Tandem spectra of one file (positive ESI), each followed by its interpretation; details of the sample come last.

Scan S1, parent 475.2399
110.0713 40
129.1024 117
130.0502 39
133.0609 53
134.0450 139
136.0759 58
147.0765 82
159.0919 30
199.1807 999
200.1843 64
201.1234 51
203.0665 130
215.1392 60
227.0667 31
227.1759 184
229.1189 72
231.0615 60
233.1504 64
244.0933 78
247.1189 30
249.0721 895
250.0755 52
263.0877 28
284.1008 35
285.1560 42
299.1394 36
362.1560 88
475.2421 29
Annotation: C20H35N4O9+; most likely C20H34N4O9 as [M+H]+. No structure assigned. Retention time: 1.2 min.
Peak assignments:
  475.2421: C20H35N4O9+ precursor
  362.1560: C14H24N3O8+
  285.1560: C12H21N4O4+
  249.0721: C8H13N2O7+
  244.0933: C9H14N3O5+
  233.1504: C10H21N2O4+
  231.0615: C8H11N2O6+
  229.1189: C10H17N2O4+
  227.1759: C12H23N2O2+
  215.1392: C10H19N2O3+
  203.0665: C7H11N2O5+
  201.1234: C9H17N2O3+
  199.1807: C11H23N2O+
  147.0765: C5H11N2O3+
  134.0450: C4H8NO4+
  133.0609: C4H9N2O3+
  110.0713: C5H8N3+

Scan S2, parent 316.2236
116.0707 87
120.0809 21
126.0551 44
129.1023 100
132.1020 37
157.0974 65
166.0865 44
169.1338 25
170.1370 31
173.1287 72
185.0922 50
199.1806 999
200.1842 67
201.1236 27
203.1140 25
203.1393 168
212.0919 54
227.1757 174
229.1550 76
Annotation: C15H30N3O4+; most likely C15H29N3O4 as [M+H]+. No structure assigned. Retention time: 1.3 min.
Peak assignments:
  229.1550: C11H21N2O3+ (C4H9NO lost)
  227.1757: C12H23N2O2+ (C3H7NO2 lost)
  203.1393: C9H19N2O3+
  199.1806: C11H23N2O+
  185.0922: C8H13N2O3+
  173.1287: C8H17N2O2+
  166.0865: C9H12NO2+
  157.0974: C7H13N2O2+
  126.0551: C6H8NO2+
  116.0707: C5H10NO2+

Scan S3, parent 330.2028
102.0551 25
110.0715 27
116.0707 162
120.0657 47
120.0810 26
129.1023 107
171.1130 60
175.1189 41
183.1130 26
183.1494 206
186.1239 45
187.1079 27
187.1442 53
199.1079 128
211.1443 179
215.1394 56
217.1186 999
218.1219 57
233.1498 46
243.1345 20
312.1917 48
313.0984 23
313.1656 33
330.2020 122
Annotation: C15H28N3O5+; most likely C15H27N3O5 as [M+H]+. No structure assigned. Likely class: Carboxylic acids and derivatives. Retention time: 0.8 min.
Possible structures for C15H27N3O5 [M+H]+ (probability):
  Ile-Pro-Thr, CCC(C)C(N)C(=O)N1CCCC1C(=O)NC(C(=O)O)C(C)O 24%
  Leu-Pro-Thr, CC(C)CC(N)C(=O)N1CCCC1C(=O)NC(C(=O)O)C(C)O 8%
  not listed 68%
Peak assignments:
  330.2020: C15H28N3O5+ precursor
  312.1917: C15H26N3O4+ (H2O lost)
  233.1498: C10H21N2O4+ (C5H7NO lost)
  217.1186: C9H17N2O4+
  215.1394: C10H19N2O3+
  211.1443: C11H19N2O2+
  199.1079: C9H15N2O3+
  187.1442: C9H19N2O2+
  186.1239: C8H16N3O2+
  183.1494: C10H19N2O+
  171.1130: C8H15N2O2+
  116.0707: C5H10NO2+

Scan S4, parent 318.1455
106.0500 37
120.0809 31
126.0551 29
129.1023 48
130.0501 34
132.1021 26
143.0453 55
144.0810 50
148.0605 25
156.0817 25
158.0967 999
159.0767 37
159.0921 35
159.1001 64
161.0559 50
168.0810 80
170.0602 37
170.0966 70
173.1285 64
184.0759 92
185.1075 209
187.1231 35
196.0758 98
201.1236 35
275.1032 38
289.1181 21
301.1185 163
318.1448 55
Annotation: C16H20N3O4+; most likely C16H19N3O4 as [M+H]+. No structure assigned. Likely class: Harmala alkaloids. Retention time: 1.2 min.
Possible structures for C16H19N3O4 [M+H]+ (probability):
  CC1NC(C(=O)NC(CO)C(=O)O)Cc2c1[nH]c1ccccc21 (in silico) 14%
  not listed 86%
Peak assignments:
  318.1448: C16H20N3O4+ precursor
  301.1185: C16H17N2O4+ (NH3 lost)
  196.0758: C13H10NO+
  185.1075: C12H13N2+
  184.0759: C12H10NO+
  170.0966: C12H12N+
  168.0810: C12H10N+
  161.0559: C5H9N2O4+
  158.0967: C11H12N+
  144.0810: C10H10N+
  143.0453: C5H7N2O3+

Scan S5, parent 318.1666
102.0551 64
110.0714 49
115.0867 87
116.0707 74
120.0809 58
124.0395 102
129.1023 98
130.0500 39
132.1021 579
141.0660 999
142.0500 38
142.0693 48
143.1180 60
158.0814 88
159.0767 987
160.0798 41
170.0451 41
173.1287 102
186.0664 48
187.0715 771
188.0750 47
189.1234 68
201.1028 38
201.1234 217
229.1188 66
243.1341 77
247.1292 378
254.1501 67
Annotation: C13H24N3O6+; most likely C13H23N3O6 as [M+H]+. No structure assigned. Retention time: 0.9 min.
Peak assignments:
  254.1501: C12H20N3O3+ (CH2O2 + H2O lost)
  247.1292: C10H19N2O5+ (C3H5NO lost)
  243.1341: C11H19N2O4+ (C2H5NO2 lost)
  229.1188: C10H17N2O4+ (C3H7NO2 lost)
  201.1234: C9H17N2O3+
  189.1234: C8H17N2O3+
  187.0715: C7H11N2O4+
  186.0664: C10H8N3O+
  173.1287: C8H17N2O2+
  170.0451: C7H8NO4+
  159.0767: C6H11N2O3+
  158.0814: C7H12NO3+
  143.1180: C7H15N2O+
  141.0660: C6H9N2O2+
  132.1021: C6H14NO2+
  124.0395: C6H6NO2+
  116.0707: C5H10NO2+
  115.0867: C5H11N2O+
  110.0714: C5H8N3+
  102.0551: C4H8NO2+

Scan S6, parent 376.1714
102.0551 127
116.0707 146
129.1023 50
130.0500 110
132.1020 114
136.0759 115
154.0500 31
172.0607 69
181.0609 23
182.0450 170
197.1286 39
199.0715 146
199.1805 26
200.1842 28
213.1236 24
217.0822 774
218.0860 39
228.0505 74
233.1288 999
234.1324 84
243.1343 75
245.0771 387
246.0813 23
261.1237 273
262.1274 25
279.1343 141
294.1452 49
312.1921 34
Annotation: C15H26N3O8+; most likely C15H25N3O8 as [M+H]+. No structure assigned. Retention time: 1.2 min.
Peak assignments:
  294.1452: C14H20N3O4+ (CH6O4 lost)
  279.1343: C14H19N2O4+ (CH7NO4 lost)
  261.1237: C14H17N2O3+
  245.0771: C9H13N2O6+
  243.1343: C11H19N2O4+
  233.1288: C13H17N2O2+
  228.0505: C9H10NO6+
  217.0822: C8H13N2O5+
  199.0715: C8H11N2O4+
  182.0450: C8H8NO4+
  172.0607: C7H10NO4+
  132.1020: C6H14NO2+
  130.0500: C5H8NO3+
  116.0707: C5H10NO2+
  102.0551: C4H8NO2+

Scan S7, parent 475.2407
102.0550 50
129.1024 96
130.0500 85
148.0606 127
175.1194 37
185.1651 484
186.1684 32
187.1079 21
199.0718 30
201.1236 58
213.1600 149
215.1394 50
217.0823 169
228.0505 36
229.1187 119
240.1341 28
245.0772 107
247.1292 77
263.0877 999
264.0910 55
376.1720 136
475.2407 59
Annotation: C20H35N4O9+; most likely C20H34N4O9 as [M+H]+. No structure assigned. Likely class: Polypeptides. Retention time: 0.8 min.
Peak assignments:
  475.2407: C20H35N4O9+ precursor
  376.1720: C15H26N3O8+ (C5H9NO lost)
  263.0877: C9H15N2O7+
  247.1292: C10H19N2O5+
  245.0772: C9H13N2O6+
  229.1187: C10H17N2O4+
  217.0823: C8H13N2O5+
  215.1394: C10H19N2O3+
  213.1600: C11H21N2O2+
  201.1236: C9H17N2O3+
  185.1651: C10H21N2O+
  148.0606: C5H10NO4+
  130.0500: C5H8NO3+
  102.0550: C4H8NO2+

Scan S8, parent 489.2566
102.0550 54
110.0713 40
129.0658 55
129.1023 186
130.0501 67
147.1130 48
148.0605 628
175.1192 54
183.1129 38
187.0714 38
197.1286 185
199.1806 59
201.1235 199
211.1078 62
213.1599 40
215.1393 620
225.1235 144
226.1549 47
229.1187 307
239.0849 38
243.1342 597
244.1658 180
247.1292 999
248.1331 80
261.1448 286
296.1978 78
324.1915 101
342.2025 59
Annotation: C21H37N4O9+; most likely C21H36N4O9 as [M+H]+. No structure assigned. Likely class: Polypeptides. Retention time: 1.3 min.
Peak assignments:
  342.2025: C16H28N3O5+
  324.1915: C16H26N3O4+
  296.1978: C15H26N3O3+
  261.1448: C11H21N2O5+
  247.1292: C10H19N2O5+
  244.1658: C11H22N3O3+
  243.1342: C11H19N2O4+
  229.1187: C10H17N2O4+
  226.1549: C11H20N3O2+
  225.1235: C11H17N2O3+
  215.1393: C10H19N2O3+
  211.1078: C10H15N2O3+
  201.1235: C9H17N2O3+
  199.1806: C11H23N2O+
  197.1286: C10H17N2O2+
  175.1192: C6H15N4O2+
  148.0605: C5H10NO4+
  147.1130: C6H15N2O2+
  130.0501: C5H8NO3+
  129.0658: C5H9N2O2+
  110.0713: C5H8N3+
  102.0550: C4H8NO2+

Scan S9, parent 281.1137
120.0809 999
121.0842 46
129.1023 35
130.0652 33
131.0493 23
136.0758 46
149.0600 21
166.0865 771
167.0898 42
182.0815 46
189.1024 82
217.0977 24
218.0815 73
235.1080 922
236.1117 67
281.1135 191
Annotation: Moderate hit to Asp-Phe, NC(CC(=O)O)C(O)=NC(Cc1ccccc1)C(=O)O; C13H16N2O5 as [M+H]+. The formula is firmer than the structure. Retention time: 1.1 min.
Peak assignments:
  281.1135: C13H17N2O5+ precursor
  235.1080: C12H15N2O3+ (CH2O2 lost)
  217.0977: C12H13N2O2+ (CH2O2 + H2O lost)
  166.0865: C9H12NO2+
  149.0600: C9H9O2+
  131.0493: C9H7O+
  130.0652: C9H8N+

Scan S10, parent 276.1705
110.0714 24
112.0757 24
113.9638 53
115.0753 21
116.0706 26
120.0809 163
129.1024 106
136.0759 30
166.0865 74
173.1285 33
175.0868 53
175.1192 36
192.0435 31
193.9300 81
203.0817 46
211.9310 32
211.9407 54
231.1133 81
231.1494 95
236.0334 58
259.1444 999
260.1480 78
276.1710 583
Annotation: Composition C15H22N3O2+; not identified further. Likely class: Carboxylic acids and derivatives. Retention time: 1.1 min.
Possible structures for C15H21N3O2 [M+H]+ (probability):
  3-(4-aminobutyl)-6-benzylpiperazine-2,5-dione, NCCCCC1NC(=O)C(Cc2ccccc2)NC1=O 39%
  not listed 61%
Peak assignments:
  276.1710: C15H22N3O2+ precursor
  259.1444: C15H19N2O2+ (NH3 lost)
  231.1494: C14H19N2O+ (CH3NO lost)
  231.1133: C13H15N2O2+ (C2H7N lost)
  203.0817: C11H11N2O2+ (C4H11N lost)
  175.0868: C10H11N2O+
  166.0865: C9H12NO2+

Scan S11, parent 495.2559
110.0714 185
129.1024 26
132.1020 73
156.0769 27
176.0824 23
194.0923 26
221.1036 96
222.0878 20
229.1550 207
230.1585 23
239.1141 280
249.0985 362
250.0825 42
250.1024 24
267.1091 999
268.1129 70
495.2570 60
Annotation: Composition C22H35N6O7+; not identified further. Likely class: Polypeptides. Retention time: 0.9 min.
Peak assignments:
  495.2570: C22H35N6O7+ precursor
  267.1091: C11H15N4O4+
  250.0825: C11H12N3O4+
  249.0985: C11H13N4O3+
  239.1141: C10H15N4O3+
  229.1550: C11H21N2O3+
  221.1036: C10H13N4O2+
  132.1020: C6H14NO2+
  110.0714: C5H8N3+

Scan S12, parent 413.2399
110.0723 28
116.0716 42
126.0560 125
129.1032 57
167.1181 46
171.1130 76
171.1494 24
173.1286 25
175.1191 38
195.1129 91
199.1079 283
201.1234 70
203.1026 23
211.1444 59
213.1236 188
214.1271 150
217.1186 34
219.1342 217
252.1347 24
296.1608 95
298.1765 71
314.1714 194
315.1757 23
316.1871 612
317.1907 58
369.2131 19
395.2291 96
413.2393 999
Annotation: C19H33N4O6+; most likely C19H32N4O6 as [M+H]+. No structure assigned. Likely class: Polypeptides. Retention time: 1.4 min.
Possible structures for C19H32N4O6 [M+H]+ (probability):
  CC(C)C(NC(=O)C(NC(=O)C1CCCN1C(=O)C1CCCN1)C(C)O)C(=O)O (in silico) 20%
  not listed 80%
Peak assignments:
  413.2393: C19H33N4O6+ precursor
  395.2291: C19H31N4O5+ (H2O lost)
  316.1871: C14H26N3O5+ (C5H7NO lost)
  314.1714: C14H24N3O5+ (C5H9NO lost)
  298.1765: C14H24N3O4+
  296.1608: C14H22N3O4+
  219.1342: C9H19N2O4+
  217.1186: C9H17N2O4+
  213.1236: C10H17N2O3+
  211.1444: C11H19N2O2+
  201.1234: C9H17N2O3+
  199.1079: C9H15N2O3+
  195.1129: C10H15N2O2+
  175.1191: C6H15N4O2+
  173.1286: C8H17N2O2+
  171.1130: C8H15N2O2+
  167.1181: C9H15N2O+
  126.0560: C6H8NO2+
  116.0716: C5H10NO2+

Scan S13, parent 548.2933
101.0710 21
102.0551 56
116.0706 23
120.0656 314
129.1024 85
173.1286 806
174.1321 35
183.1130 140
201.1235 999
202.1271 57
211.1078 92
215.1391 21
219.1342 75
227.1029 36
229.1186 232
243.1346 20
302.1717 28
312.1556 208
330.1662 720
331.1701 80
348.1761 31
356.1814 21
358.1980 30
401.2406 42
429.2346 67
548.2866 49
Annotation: C23H42N5O10+; most likely C23H41N5O10 as [M+H]+. No structure assigned. Likely class: Carboxylic acids and derivatives. Retention time: 1.1 min.
Possible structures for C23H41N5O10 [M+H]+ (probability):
  CC(C)C(NC(=O)C(CCC(=O)O)NC(=O)C(NC(=O)C(N)C(C)O)C(C)C)C(=O)NC(C(=O)O)C(C)O (in silico) 11%
  not listed 89%
Peak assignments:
  548.2866: C23H42N5O10+ precursor
  429.2346: C19H33N4O7+
  401.2406: C18H33N4O6+
  330.1662: C14H24N3O6+
  312.1556: C14H22N3O5+
  229.1186: C10H17N2O4+
  219.1342: C9H19N2O4+
  211.1078: C10H15N2O3+
  201.1235: C9H17N2O3+
  183.1130: C9H15N2O2+
  173.1286: C8H17N2O2+
  102.0551: C4H8NO2+

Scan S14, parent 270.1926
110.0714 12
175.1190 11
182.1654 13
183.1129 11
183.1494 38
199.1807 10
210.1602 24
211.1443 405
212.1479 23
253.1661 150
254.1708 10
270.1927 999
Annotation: C12H24N5O2+; most likely C12H23N5O2 as [M+H]+. No structure assigned. Likely class: Carboxylic acids and derivatives. Retention time: 0.9 min.
Possible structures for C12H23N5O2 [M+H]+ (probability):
  cyclo(L-Leu-Arg), CC(C)CC1NC(=O)C(CCCNC(=N)N)NC1=O 42%
  CCC(C)C1NC(=O)C(CCCNC(=N)N)NC1=O (in silico) 4%
  not listed 54%
Peak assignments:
  270.1927: C12H24N5O2+ precursor
  253.1661: C12H21N4O2+ (NH3 lost)
  211.1443: C11H19N2O2+ (CH5N3 lost)
  210.1602: C11H20N3O+ (CH4N2O lost)
  183.1494: C10H19N2O+ (C2H5N3O lost)

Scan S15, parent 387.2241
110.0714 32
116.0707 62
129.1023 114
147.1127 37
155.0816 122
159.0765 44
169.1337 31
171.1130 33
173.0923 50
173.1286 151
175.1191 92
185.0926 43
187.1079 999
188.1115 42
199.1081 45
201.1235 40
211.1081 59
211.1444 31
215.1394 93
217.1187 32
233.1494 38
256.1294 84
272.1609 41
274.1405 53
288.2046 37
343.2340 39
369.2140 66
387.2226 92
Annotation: C17H31N4O6+; most likely C17H30N4O6 as [M+H]+. No structure assigned. Retention time: 1.2 min.
Peak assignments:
  387.2226: C17H31N4O6+ precursor
  369.2140: C17H29N4O5+ (H2O lost)
  274.1405: C11H20N3O5+
  272.1609: C12H22N3O4+
  256.1294: C11H18N3O4+
  215.1394: C10H19N2O3+
  211.1081: C10H15N2O3+
  201.1235: C9H17N2O3+
  199.1081: C9H15N2O3+
  187.1079: C8H15N2O3+
  185.0926: C8H13N2O3+
  175.1191: C6H15N4O2+
  173.1286: C8H17N2O2+
  173.0923: C7H13N2O3+
  159.0765: C6H11N2O3+
  155.0816: C7H11N2O2+
  116.0707: C5H10NO2+

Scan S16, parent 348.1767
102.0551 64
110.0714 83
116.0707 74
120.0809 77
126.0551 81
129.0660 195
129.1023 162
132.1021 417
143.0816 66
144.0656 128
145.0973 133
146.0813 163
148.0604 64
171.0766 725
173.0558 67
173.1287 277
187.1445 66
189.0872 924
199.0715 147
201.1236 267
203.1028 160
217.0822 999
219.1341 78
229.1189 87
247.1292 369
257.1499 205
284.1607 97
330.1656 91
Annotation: C14H26N3O7+; most likely C14H25N3O7 as [M+H]+. No structure assigned. Retention time: 1.0 min.
Peak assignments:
  330.1656: C14H24N3O6+ (H2O lost)
  284.1607: C13H22N3O4+ (CH2O2 + H2O lost)
  257.1499: C12H21N2O4+ (C2H5NO3 lost)
  247.1292: C10H19N2O5+
  229.1189: C10H17N2O4+
  219.1341: C9H19N2O4+
  217.0822: C8H13N2O5+
  203.1028: C8H15N2O4+
  201.1236: C9H17N2O3+
  199.0715: C8H11N2O4+
  189.0872: C7H13N2O4+
  187.1445: C9H19N2O2+
  173.1287: C8H17N2O2+
  173.0558: C6H9N2O4+
  171.0766: C7H11N2O3+
  148.0604: C5H10NO4+
  146.0813: C6H12NO3+
  145.0973: C6H13N2O2+
  144.0656: C6H10NO3+
  143.0816: C6H11N2O2+
  132.1021: C6H14NO2+
  129.0660: C5H9N2O2+
  126.0551: C6H8NO2+
  116.0707: C5H10NO2+
  110.0714: C5H8N3+
  102.0551: C4H8NO2+

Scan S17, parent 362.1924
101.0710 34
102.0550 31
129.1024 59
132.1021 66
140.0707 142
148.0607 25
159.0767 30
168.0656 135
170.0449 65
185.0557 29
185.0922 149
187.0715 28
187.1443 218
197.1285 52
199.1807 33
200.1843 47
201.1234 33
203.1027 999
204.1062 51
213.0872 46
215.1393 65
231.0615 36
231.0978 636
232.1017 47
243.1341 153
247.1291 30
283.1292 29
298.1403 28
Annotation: C15H28N3O7+; most likely C15H27N3O7 as [M+H]+. No structure assigned. Retention time: 1.0 min.
Peak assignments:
  243.1341: C11H19N2O4+
  231.0978: C9H15N2O5+
  215.1393: C10H19N2O3+
  213.0872: C9H13N2O4+
  203.1027: C8H15N2O4+
  197.1285: C10H17N2O2+
  187.1443: C9H19N2O2+
  185.0922: C8H13N2O3+
  170.0449: C7H8NO4+
  168.0656: C8H10NO3+
  140.0707: C7H10NO2+
  132.1021: C6H14NO2+

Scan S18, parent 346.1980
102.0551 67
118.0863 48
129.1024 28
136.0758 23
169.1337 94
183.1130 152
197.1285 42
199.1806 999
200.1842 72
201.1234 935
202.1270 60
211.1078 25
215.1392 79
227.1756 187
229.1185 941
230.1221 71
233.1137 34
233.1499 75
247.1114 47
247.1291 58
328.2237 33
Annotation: C15H28N3O6+; most likely C15H27N3O6 as [M+H]+. No structure assigned. Retention time: 1.3 min.
Possible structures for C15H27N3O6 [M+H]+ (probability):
  Glu-Val-Val, CC(C)C(NC(=O)C(NC(=O)C(N)CCC(=O)O)C(C)C)C(=O)O 10%
  Val-Glu-Val, CC(C)C(N)C(=O)NC(CCC(=O)O)C(=O)NC(C(=O)O)C(C)C 5%
  not listed 85%
Peak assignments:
  247.1291: C10H19N2O5+ (C5H9NO lost)
  233.1499: C10H21N2O4+
  229.1185: C10H17N2O4+
  227.1756: C12H23N2O2+
  215.1392: C10H19N2O3+
  201.1234: C9H17N2O3+
  199.1806: C11H23N2O+
  197.1285: C10H17N2O2+
  183.1130: C9H15N2O2+
  169.1337: C9H17N2O+
  118.0863: C5H12NO2+
  102.0551: C4H8NO2+

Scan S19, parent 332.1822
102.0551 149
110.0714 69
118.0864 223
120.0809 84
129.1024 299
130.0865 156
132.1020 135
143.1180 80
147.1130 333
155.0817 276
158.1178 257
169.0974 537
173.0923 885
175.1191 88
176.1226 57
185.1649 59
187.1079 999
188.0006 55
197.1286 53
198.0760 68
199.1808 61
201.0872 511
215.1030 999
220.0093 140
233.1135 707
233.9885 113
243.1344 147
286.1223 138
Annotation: C14H26N3O6+; most likely C14H25N3O6 as [M+H]+. No structure assigned. Retention time: 1.1 min.
Peak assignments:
  243.1344: C11H19N2O4+ (C3H7NO2 lost)
  233.1135: C9H17N2O5+ (C5H9NO lost)
  215.1030: C9H15N2O4+
  201.0872: C8H13N2O4+
  199.1808: C11H23N2O+
  198.0760: C9H12NO4+
  197.1286: C10H17N2O2+
  187.1079: C8H15N2O3+
  185.1649: C10H21N2O+
  173.0923: C7H13N2O3+
  169.0974: C8H13N2O2+
  158.1178: C8H16NO2+
  155.0817: C7H11N2O2+
  147.1130: C6H15N2O2+
  143.1180: C7H15N2O+
  132.1020: C6H14NO2+
  130.0865: C6H12NO2+
  118.0864: C5H12NO2+
  110.0714: C5H8N3+
  102.0551: C4H8NO2+

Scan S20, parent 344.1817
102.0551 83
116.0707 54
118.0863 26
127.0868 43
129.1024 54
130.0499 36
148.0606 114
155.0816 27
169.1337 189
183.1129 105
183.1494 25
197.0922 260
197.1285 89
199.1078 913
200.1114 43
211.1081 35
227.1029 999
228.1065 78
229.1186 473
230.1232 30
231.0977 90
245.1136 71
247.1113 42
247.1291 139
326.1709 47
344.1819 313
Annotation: C15H26N3O6+; most likely C15H25N3O6 as [M+H]+. No structure assigned. Likely class: Carboxylic acids and derivatives. Retention time: 0.7 min.
Possible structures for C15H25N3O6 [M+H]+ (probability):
  Pro-Glu-Val, CC(C)C(NC(=O)C(CCC(=O)O)NC(=O)C1CCCN1)C(=O)O 43%
  not listed 57%
Peak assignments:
  344.1819: C15H26N3O6+ precursor
  326.1709: C15H24N3O5+ (H2O lost)
  247.1291: C10H19N2O5+ (C5H7NO lost)
  245.1136: C10H17N2O5+ (C5H9NO lost)
  231.0977: C9H15N2O5+
  229.1186: C10H17N2O4+
  227.1029: C10H15N2O4+
  199.1078: C9H15N2O3+
  197.1285: C10H17N2O2+
  197.0922: C9H13N2O3+
  183.1129: C9H15N2O2+
  169.1337: C9H17N2O+
  148.0606: C5H10NO4+
  127.0868: C6H11N2O+
  116.0707: C5H10NO2+
  102.0551: C4H8NO2+

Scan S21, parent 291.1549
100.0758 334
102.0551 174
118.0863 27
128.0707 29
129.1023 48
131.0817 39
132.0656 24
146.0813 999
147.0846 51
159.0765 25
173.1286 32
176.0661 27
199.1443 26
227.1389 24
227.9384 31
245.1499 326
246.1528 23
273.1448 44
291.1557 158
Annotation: Composition C12H23N2O6+; not identified further. Likely class: Carboxylic acids and derivatives. Retention time: 0.8 min.
Peak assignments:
  291.1557: C12H23N2O6+ precursor
  273.1448: C12H21N2O5+ (H2O lost)
  245.1499: C11H21N2O4+ (CH2O2 lost)
  146.0813: C6H12NO3+
  102.0551: C4H8NO2+
  100.0758: C5H10NO+

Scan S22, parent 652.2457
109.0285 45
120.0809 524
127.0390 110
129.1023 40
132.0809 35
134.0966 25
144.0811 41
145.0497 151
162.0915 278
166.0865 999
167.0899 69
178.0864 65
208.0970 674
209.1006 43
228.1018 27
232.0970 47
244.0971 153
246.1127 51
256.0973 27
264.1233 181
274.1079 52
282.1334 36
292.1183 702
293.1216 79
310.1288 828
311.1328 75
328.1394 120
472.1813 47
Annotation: C27H42NO17+; most likely C27H41NO17 as [M+H]+. No structure assigned. Retention time: 0.9 min.
Peak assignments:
  472.1813: C21H30NO11+
  328.1394: C15H22NO7+
  310.1288: C15H20NO6+
  292.1183: C15H18NO5+
  274.1079: C15H16NO4+
  264.1233: C14H18NO4+
  246.1127: C14H16NO3+
  244.0971: C14H14NO3+
  232.0970: C13H14NO3+
  208.0970: C11H14NO3+
  178.0864: C10H12NO2+
  166.0865: C9H12NO2+
  162.0915: C10H12NO+
  145.0497: C6H9O4+
  144.0811: C10H10N+
  127.0390: C6H7O3+
  109.0285: C6H5O2+

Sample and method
Source: Pseudomonas sp. GM80
Mass spectrometer: Q Exactive
Method: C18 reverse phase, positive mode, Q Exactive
Extract: methanol-water (1:1)
Material: culture supernatant
Strain: Pseudomonas sp. GM80
Medium: R2A
Project: Populus trees 153 microbial isolates
